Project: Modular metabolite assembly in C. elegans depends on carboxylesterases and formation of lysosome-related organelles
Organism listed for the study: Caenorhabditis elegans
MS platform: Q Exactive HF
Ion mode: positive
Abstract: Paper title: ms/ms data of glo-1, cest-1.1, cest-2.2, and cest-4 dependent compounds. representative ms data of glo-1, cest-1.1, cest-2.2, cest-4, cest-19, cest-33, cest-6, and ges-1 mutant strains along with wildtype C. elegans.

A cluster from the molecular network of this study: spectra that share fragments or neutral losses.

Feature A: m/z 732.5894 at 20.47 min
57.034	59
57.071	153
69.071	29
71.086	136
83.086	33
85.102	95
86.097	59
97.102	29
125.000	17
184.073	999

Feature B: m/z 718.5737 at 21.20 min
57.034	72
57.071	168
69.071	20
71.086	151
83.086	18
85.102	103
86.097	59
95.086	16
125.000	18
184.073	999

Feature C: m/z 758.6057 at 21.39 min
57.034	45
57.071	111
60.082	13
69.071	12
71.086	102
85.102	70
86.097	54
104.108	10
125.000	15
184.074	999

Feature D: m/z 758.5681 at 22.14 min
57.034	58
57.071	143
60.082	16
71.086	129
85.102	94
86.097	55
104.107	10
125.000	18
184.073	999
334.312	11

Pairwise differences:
D vs B: delta m/z 39.994, +C2O
A vs B: delta m/z 14.016, +CH2
C vs B: delta m/z 40.032, +C3H4

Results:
D: Level 3: PC 34:2 | C42H80NO8P | [M+H]+. Only the total of carbons and double bonds is known.
B: Level 3: PC O-32:1 | C40H80NO7P | [M+H]+. Sum composition; the individual chains are not resolved.
A: ether phosphatidylcholine; PC O-33:1; C41H82NO7P; [M+H]+.
C: Composition C43H85NO7P+; not identified further. Likely class: Glycerophospholipids.
